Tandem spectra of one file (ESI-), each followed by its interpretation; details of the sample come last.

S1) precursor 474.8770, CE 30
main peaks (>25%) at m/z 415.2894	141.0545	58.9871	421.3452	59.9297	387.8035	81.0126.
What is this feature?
Not annotated. Observed at 60 s.

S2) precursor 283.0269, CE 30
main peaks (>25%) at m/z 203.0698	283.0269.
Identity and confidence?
Ion C12H11O6S-, likely [M-H]- of C12H12O6S; structure open. Observed at 61 s.
Fragment ions: m/z 203.0698 C12H11O3- | m/z 283.0269 C12H11O6S- (precursor)

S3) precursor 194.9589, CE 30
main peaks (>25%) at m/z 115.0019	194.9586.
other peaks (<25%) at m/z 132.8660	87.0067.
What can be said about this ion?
Tentative composition C4H3O7S-. Observed at 62 s.
Fragment ions: m/z 115.0019 C4H3O4- | m/z 194.9586 C4H3O7S- (precursor)

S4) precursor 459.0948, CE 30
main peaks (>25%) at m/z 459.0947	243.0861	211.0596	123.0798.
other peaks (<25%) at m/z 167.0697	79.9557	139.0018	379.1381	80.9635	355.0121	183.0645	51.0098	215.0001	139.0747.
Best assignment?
Ion C19H23O11S-, likely [M-H]- of C19H24O11S; structure open. Observed at 62 s.
Fragment ions: m/z 80.9635 HO3S- | m/z 123.0798 C8H11O- | m/z 167.0697 C9H11O3- | m/z 183.0645 C9H11O4- | m/z 211.0596 C10H11O5- | m/z 355.0121 C14H11O9S- | m/z 379.1381 C19H23O8- | m/z 459.0947 C19H23O11S- (precursor)

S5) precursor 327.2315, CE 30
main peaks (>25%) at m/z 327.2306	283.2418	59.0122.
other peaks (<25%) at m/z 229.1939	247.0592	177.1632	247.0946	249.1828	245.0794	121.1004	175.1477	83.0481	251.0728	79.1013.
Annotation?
[M-H]- of FA 22:6, C22H32O2. Observed at 63 s.
Fragment ions: m/z 59.0122 C2H3O2- | m/z 177.1632 C13H21- | m/z 229.1939 C17H25- | m/z 249.1828 C16H25O2- | m/z 283.2418 C21H31- | m/z 327.2306 C22H31O2- (precursor)

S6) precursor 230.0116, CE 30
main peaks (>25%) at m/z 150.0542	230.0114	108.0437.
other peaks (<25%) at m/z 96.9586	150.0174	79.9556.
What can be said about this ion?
Ion C8H8NO5S-, likely [M-H]- of C8H9NO5S; structure open. Observed at 63 s.
Fragment ions: m/z 96.9586 HO4S- | m/z 108.0437 C6H6NO- | m/z 150.0174 C7H4NO3- | m/z 150.0542 C8H8NO2- | m/z 230.0114 C8H8NO5S- (precursor)
Chance of each structure for C8H9NO5S [M-H]-: (3-acetamidophenyl) hydrogen sulfate, CC(=O)Nc1cccc(OS(=O)(=O)O)c1 10% | Captan SO3, O=C1N=C(OS(=O)(=O)O)C2CC=CCC12 6% | NC(=O)Cc1cccc(OS(=O)(=O)O)c1 (in silico) 5% | not listed 79%

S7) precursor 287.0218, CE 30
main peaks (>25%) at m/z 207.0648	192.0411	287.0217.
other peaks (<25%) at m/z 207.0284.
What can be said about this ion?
Ion C11H11O7S-, likely [M-H]- of C11H12O7S; structure open. Observed at 63 s.
Fragment ions: m/z 207.0284 C10H7O5- | m/z 207.0648 C11H11O4- | m/z 287.0217 C11H11O7S- (precursor)

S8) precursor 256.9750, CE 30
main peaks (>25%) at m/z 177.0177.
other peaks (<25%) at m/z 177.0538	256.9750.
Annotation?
Ion formula C9H5O7S-; adduct and structure open. Observed at 63 s.
Fragment ions: m/z 177.0177 C9H5O4- | m/z 256.9750 C9H5O7S- (precursor)
Chance of each structure for C9H6O7S [M-H]-: (7-hydroxy-2-oxochromen-6-yl) hydrogen sulfate, O=c1ccc2cc(OS(=O)(=O)O)c(O)cc2o1 13% | not listed 87%

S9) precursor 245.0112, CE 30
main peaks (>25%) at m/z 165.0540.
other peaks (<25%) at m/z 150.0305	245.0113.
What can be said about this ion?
Ion C9H9O6S-, likely [M-H]- of C9H10O6S; structure open. Observed at 64 s.
Fragment ions: m/z 165.0540 C9H9O3- | m/z 245.0113 C9H9O6S- (precursor)
Chance of each structure for C9H10O6S [M-H]-: Paeonol sulfate, COc1ccc(C(C)=O)c(OS(=O)(=O)O)c1 12% | not listed 88%

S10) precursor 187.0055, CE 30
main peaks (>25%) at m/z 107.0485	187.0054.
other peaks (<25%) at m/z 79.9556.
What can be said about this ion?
Ion C7H7O4S-, likely [M-H]- of C7H8O4S; structure open. Observed at 64 s.
Fragment ions: m/z 107.0485 C7H7O- | m/z 187.0054 C7H7O4S- (precursor)
Chance of each structure for C7H8O4S [M-H]-: p-Cresol sulfate, Cc1ccc(OS(=O)(=O)O)cc1 8% | o-cresol sulfate, Cc1ccccc1OS(=O)(=O)O 8% | 1-methyl-4-oxocyclohexa-2,5-diene-1-sulfonic acid, CC1(S(=O)(=O)O)C=CC(=O)C=C1 6% | 3-prop-2-enylfuran-2-sulfonic acid, C=CCc1ccoc1S(=O)(=O)O 5% | 4-methyl-5-oxocyclohexa-1,3-diene-1-sulfonic acid, CC1=CC=C(S(=O)(=O)O)CC1=O 5% | not listed 68%

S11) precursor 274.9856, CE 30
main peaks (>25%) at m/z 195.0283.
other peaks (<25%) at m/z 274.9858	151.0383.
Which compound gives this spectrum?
Ion C9H7O8S-, likely [M-H]- of C9H8O8S; structure open. Observed at 64 s.
Fragment ions: m/z 151.0383 C8H7O3- | m/z 195.0283 C9H7O5- | m/z 274.9858 C9H7O8S- (precursor)
Chance of each structure for C9H8O8S [M-H]-: 3-[4-hydroxy-3-(sulfooxy)phenyl]-2-oxopropanoic acid, O=C(O)C(=O)Cc1ccc(O)c(OS(=O)(=O)O)c1 13% | 3-(4,5-dihydroxy-2-sulfooxyphenyl)prop-2-enoic acid, O=C(O)C=Cc1cc(O)c(O)cc1OS(=O)(=O)O 3% | not listed 84%

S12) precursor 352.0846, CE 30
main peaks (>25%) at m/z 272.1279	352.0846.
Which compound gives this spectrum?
Ion C16H18NO6S-, likely [M-H]- of C16H19NO6S; structure open. Observed at 64 s.
Fragment ions: m/z 272.1279 C16H18NO3- | m/z 352.0846 C16H18NO6S- (precursor)

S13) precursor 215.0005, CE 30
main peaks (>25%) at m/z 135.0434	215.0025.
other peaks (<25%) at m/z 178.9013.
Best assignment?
Unassigned. Observed at 64 s.

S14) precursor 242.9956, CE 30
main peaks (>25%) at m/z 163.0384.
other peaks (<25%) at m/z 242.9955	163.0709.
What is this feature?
Ion C9H7O6S-, likely [M-H]- of C9H8O6S; structure open. Observed at 64 s.
Fragment ions: m/z 163.0384 C9H7O3- | m/z 242.9955 C9H7O6S- (precursor)

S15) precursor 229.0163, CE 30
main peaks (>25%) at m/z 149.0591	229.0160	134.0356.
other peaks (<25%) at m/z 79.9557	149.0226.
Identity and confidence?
Ion C9H9O5S-, likely [M-H]- of C9H10O5S; structure open. Class: Organic sulfuric acids and derivatives. Observed at 65 s.
Fragment ions: m/z 149.0226 C8H5O3- | m/z 149.0591 C9H9O2- | m/z 229.0160 C9H9O5S- (precursor)
Chance of each structure for C9H10O5S [M-H]-: 4-vinylguaiacol sulfate, C=Cc1ccc(OS(=O)(=O)O)c(OC)c1 49% | not listed 51%

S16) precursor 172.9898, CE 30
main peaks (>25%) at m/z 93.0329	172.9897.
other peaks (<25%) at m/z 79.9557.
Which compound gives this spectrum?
C6H6O4S, seen as [M-H]-; assigned to Phenylsulfate, O=S(=O)(O)Oc1ccccc1. Class: Organic sulfuric acids and derivatives. Observed at 66 s.
Fragment ions: m/z 93.0329 C6H5O- (*Oc1ccccc1) | m/z 172.9897 C6H5O4S- (precursor)
Chance of each structure for C6H6O4S [M-H]-: Phenylsulfate, O=S(=O)(O)Oc1ccccc1 91% | not listed 9%

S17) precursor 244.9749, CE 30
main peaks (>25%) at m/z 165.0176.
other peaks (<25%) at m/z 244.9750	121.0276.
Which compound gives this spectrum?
Ion C8H5O7S-, likely [M-H]- of C8H6O7S; structure open. Observed at 67 s.
Fragment ions: m/z 121.0276 C7H5O2- | m/z 165.0176 C8H5O4- | m/z 244.9750 C8H5O7S- (precursor)
Chance of each structure for C8H6O7S [M-H]-: 3-sulfooxycarbonylbenzoic acid, O=C(O)c1cccc(C(=O)OS(=O)(=O)O)c1 6% | O=Cc1cc(OS(=O)(=O)O)cc(C(=O)O)c1 (in silico) 4% | 4-sulfooxycarbonylbenzoic acid, O=C(O)c1ccc(C(=O)OS(=O)(=O)O)cc1 3% | O=Cc1ccc(OS(=O)(=O)O)c(C(=O)O)c1 (in silico) 3% | not listed 84%

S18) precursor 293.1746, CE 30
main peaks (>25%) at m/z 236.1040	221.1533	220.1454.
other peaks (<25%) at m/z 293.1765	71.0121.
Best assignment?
Ion C17H25O4-, likely [M-H]- of C17H26O4; structure open. Observed at 71 s.
Fragment ions: m/z 71.0121 C3H3O2- | m/z 221.1533 C14H21O2-
Chance of each structure for C17H26O4 [M-H]-: CC(C)(C)C1=CC(O)(CCC(=O)O)C=C(C(C)(C)C)C1=O 37% | CCOC(=O)C1=CC(O)(C(C)(C)C)C(=O)C(C(C)(C)C)=C1 4% | (3,5-ditert-butyl-4-hydroxyphenyl) 3-hydroxypropanoate, CC(C)(C)c1cc(OC(=O)CCO)cc(C(C)(C)C)c1O 4% | not listed 55%

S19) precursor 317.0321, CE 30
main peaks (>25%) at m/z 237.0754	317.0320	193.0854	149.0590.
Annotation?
Ion C12H13O8S-, likely [M-H]- of C12H14O8S; structure open. Observed at 71 s.
Fragment ions: m/z 149.0590 C9H9O2- | m/z 193.0854 C11H13O3- | m/z 237.0754 C12H13O5- | m/z 317.0320 C12H13O8S- (precursor)

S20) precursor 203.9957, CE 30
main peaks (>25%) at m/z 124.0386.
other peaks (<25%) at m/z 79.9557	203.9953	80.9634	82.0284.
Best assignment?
Ion C6H6NO5S-, likely [M-H]- of C6H7NO5S; structure open. Class: Organic sulfuric acids and derivatives. Observed at 71 s.
Fragment ions: m/z 80.9634 HO3S- | m/z 124.0386 C6H6NO2- | m/z 203.9953 C6H6NO5S- (precursor)
Chance of each structure for C6H7NO5S [M-H]-: (3-amino-5-hydroxyphenyl) hydrogen sulfate, Nc1cc(O)cc(OS(=O)(=O)O)c1 10% | not listed 90%

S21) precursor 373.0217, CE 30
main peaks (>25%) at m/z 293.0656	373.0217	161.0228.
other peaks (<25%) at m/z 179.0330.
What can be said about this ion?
Ion C14H13O10S-, likely [M-H]- of C14H14O10S; structure open. Class: Cinnamic acids and derivatives. Observed at 72 s.
Fragment ions: m/z 161.0228 C9H5O3- | m/z 179.0330 C9H7O4- | m/z 293.0656 C14H13O7- | m/z 373.0217 C14H13O10S- (precursor)

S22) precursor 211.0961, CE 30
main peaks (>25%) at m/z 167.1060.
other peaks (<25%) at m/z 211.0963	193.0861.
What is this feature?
Tentative composition C11H15O4-. Observed at 73 s.
Fragment ions: m/z 167.1060 C10H15O2- | m/z 211.0963 C11H15O4- (precursor)
Chance of each structure for C11H16O4 [M-H]-: Methylenolactocin, C=C1C(=O)OC(CCCCC)C1C(=O)O 16% | 4-pentyl-3,3a,4,6a-tetrahydrofuro[2,3-c]furan-2,6-dione, CCCCCC1OC(=O)C2OC(=O)CC12 7% | not listed 77%

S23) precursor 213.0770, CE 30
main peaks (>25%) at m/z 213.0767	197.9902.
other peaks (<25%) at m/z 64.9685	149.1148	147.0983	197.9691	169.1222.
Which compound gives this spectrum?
Unassigned. Observed at 73 s.

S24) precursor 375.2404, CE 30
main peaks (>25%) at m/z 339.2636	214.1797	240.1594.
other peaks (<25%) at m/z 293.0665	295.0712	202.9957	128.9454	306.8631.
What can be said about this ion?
Ion C19H36ClN2O3-, likely [M+Cl]- of C19H36N2O3; structure open. Observed at 73 s.
Fragment ions: m/z 214.1797 C12H24NO2- | m/z 240.1594 C13H22NO3- | m/z 339.2636 C19H35N2O3-
Chance of each structure for C19H36N2O3 [M+Cl]-: CUDA (internal standard), O=C(O)CCCCCCCCCCCNC(=O)NC1CCCCC1 8% | CCC=CCCNC(=O)NCCCCCCCCCCCC(=O)O (in silico) 3% | not listed 89%

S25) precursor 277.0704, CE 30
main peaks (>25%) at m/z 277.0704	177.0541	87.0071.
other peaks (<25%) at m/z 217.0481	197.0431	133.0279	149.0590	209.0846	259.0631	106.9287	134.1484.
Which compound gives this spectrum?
Ion formula C14H13O6-; adduct and structure open. Observed at 74 s.
Fragment ions: m/z 87.0071 C3H3O3- | m/z 133.0279 C8H5O2- | m/z 149.0590 C9H9O2- | m/z 177.0541 C10H9O3- | m/z 197.0431 C9H9O5- | m/z 217.0481 C12H9O4- | m/z 277.0704 C14H13O6- (precursor)

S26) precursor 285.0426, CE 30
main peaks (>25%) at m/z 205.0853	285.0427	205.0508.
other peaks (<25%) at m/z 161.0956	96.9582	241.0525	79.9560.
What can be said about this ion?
Ion C12H13O6S-, likely [M-H]- of C12H14O6S; structure open. Class: Organic sulfuric acids and derivatives. Observed at 74 s.
Fragment ions: m/z 96.9582 HO4S- | m/z 161.0956 C11H13O- | m/z 205.0853 C12H13O3- | m/z 285.0427 C12H13O6S- (precursor)
Chance of each structure for C12H14O6S [M-H]-: CC(C)=CCc1cc(C(=O)O)ccc1OS(=O)(=O)O (in silico) 20% | (1-butyl-3-oxo-2-benzofuran-1-yl) hydrogen sulfate, CCCCC1(OS(=O)(=O)O)OC(=O)c2ccccc21 6% | not listed 74%

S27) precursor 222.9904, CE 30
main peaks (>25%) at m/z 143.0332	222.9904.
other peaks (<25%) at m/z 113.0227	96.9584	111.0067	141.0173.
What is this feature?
Tentative composition C6H7O7S-. Observed at 74 s.
Fragment ions: m/z 96.9584 HO4S- | m/z 111.0067 C5H3O3- | m/z 113.0227 C5H5O3- | m/z 141.0173 C6H5O4- | m/z 143.0332 C6H7O4- | m/z 222.9904 C6H7O7S- (precursor)

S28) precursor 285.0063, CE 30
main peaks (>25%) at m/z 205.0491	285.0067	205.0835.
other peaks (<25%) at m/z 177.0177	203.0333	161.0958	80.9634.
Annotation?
Ion C11H9O7S-, likely [M-H]- of C11H10O7S; structure open. Observed at 75 s.
Fragment ions: m/z 80.9634 HO3S- | m/z 177.0177 C9H5O4- | m/z 203.0333 C11H7O4- | m/z 205.0491 C11H9O4- | m/z 285.0067 C11H9O7S- (precursor)

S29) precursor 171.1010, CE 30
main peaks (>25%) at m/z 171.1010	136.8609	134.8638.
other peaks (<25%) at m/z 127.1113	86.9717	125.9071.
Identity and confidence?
No annotation. Observed at 76 s.

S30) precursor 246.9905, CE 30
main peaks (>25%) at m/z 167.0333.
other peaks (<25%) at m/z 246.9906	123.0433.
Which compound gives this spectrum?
Ion C8H7O7S-, likely [M-H]- of C8H8O7S; structure open. Observed at 76 s.
Fragment ions: m/z 123.0433 C7H7O2- | m/z 167.0333 C8H7O4- | m/z 246.9906 C8H7O7S- (precursor)
Chance of each structure for C8H8O7S [M-H]-: 2-[4-hydroxy-3-(sulfooxy)phenyl]acetic acid, O=C(O)Cc1ccc(O)c(OS(=O)(=O)O)c1 12% | vanillic acid sulfateacid lactone, COc1cc(C(=O)O)ccc1OS(=O)(=O)O 7% | 4-methoxy-3-(sulfooxy)benzoic acid, COc1ccc(C(=O)O)cc1OS(=O)(=O)O 5% | not listed 76%

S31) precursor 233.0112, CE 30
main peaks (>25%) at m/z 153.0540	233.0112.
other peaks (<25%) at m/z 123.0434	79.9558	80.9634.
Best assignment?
Ion C8H9O6S-, likely [M-H]- of C8H10O6S; structure open. Class: Organic sulfuric acids and derivatives. Observed at 76 s.
Fragment ions: m/z 80.9634 HO3S- | m/z 123.0434 C7H7O2- | m/z 153.0540 C8H9O3- | m/z 233.0112 C8H9O6S- (precursor)
Chance of each structure for C8H10O6S [M-H]-: Hydroxy Tyrosol 4-Sulfate, O=S(=O)(O)Oc1ccc(CCO)cc1O 9% | Hydroxytyrosol 3'-sulfate, O=S(=O)(O)Oc1cc(CCO)ccc1O 6% | not listed 85%

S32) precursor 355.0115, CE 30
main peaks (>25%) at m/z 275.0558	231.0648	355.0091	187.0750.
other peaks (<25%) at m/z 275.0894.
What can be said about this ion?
Ion C14H11O9S-, likely [M-H]- of C14H12O9S; structure open. Observed at 77 s.
Fragment ions: m/z 187.0750 C12H11O2- | m/z 231.0648 C13H11O4- | m/z 275.0558 C14H11O6- | m/z 355.0091 C14H11O9S- (precursor)

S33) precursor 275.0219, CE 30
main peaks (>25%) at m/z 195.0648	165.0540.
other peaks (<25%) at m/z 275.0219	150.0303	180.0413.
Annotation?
Ion C10H11O7S-, likely [M-H]- of C10H12O7S; structure open. Observed at 80 s.
Fragment ions: m/z 165.0540 C9H9O3- | m/z 195.0648 C10H11O4- | m/z 275.0219 C10H11O7S- (precursor)
Chance of each structure for C10H12O7S [M-H]-: COc1cc(C(=O)CCO)ccc1OS(=O)(=O)O (in silico) 17% | not listed 83%

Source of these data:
Instrument: Thermo Q Exactive Plus Orbitrap
Preparation in this study: 20 uL jejunum supernatant, biphasic liquid-liquid extraction; HILIC and CSH LC-MS/MS in positive and negative modes on Q Exactive Plus; MS-DIAL processing.
Run type: pooled QC
Method: HILIC, negative mode
Sample metadata: material: Jejunum
Data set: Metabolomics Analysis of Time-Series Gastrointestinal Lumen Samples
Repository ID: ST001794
